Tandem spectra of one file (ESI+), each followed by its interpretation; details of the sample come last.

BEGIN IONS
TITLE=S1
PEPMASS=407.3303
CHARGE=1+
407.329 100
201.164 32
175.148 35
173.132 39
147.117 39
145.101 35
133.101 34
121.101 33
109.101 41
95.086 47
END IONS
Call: Ion formula C29H43O+; adduct and structure open. It comes off at 414 s.
Assigned peaks: 407.329: C29H43O+ (precursor) | 201.164: C15H21+ | 175.148: C13H19+ | 173.132: C13H17+ | 147.117: C11H15+ | 145.101: C11H13+ | 133.101: C10H13+ | 121.101: C9H13+ | 109.101: C8H13+ | 95.086: C7H11+

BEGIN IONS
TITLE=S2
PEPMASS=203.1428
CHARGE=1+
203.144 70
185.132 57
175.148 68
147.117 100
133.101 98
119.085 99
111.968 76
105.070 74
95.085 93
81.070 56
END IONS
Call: Ion formula C14H19O+; adduct and structure open. It comes off at 417 s.
Assigned peaks: 203.144: C14H19O+ (precursor) | 185.132: C14H17+ (loss of H2O) | 175.148: C13H19+ (loss of CO) | 147.117: C11H15+ (loss of C3H4O) | 133.101: C10H13+ (loss of C4H6O) | 119.085: C9H11+ (loss of C5H8O) | 105.070: C8H9+ (loss of C6H10O) | 95.085: C7H11+ | 81.070: C6H9+

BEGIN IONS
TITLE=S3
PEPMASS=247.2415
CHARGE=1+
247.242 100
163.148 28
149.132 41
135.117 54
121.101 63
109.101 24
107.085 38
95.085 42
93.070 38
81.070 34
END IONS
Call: Ion formula C18H31+; adduct and structure open. It comes off at 417 s.
Assigned peaks: 247.242: C18H31+ (precursor) | 163.148: C12H19+ (loss of C6H12) | 149.132: C11H17+ (loss of C7H14) | 135.117: C10H15+ | 121.101: C9H13+ | 109.101: C8H13+ | 107.085: C8H11+ | 95.085: C7H11+ | 93.070: C7H9+ | 81.070: C6H9+

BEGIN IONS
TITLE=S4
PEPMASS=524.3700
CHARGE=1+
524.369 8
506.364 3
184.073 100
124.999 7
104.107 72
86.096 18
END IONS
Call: [M+H]+ of LPC 18:0, C26H54NO7P (rule-based lipid annotation). Branching and the place of the chain on the backbone are not determined. It comes off at 418 s.
Assigned peaks: 524.369: C26H55NO7P+ (precursor) | 184.073: C5H15NO4P+ | 124.999: C2H6O4P+ | 104.107: C5H14NO+ | 86.096: C5H12N+

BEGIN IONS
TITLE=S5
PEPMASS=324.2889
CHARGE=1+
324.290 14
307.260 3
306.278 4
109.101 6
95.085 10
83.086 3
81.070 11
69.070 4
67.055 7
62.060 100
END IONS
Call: [M+H]+ of NAE 18:2, C20H37NO2. It comes off at 418 s.
Assigned peaks: 324.290: C20H38NO2+ (precursor) | 109.101: C8H13+ | 95.085: C7H11+ | 81.070: C6H9+ | 67.055: C5H7+ | 62.060: C2H8NO+

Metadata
Species: Mus musculus
Acquired on: Q Exactive
This injection: material: stool; time: surgery; sleep: sleep deprivation; latitude and longitude as deposited: 42.06 N, 87.67 W; treatment: BBS (control); extract: methanol-water (1:1); method: C18 reverse phase, positive mode, Q Exactive; strain: C57BL/6N
Study: ONR Primary - Stool
Tags: sleep, GNPS, ONR, Stool, Metabolomics
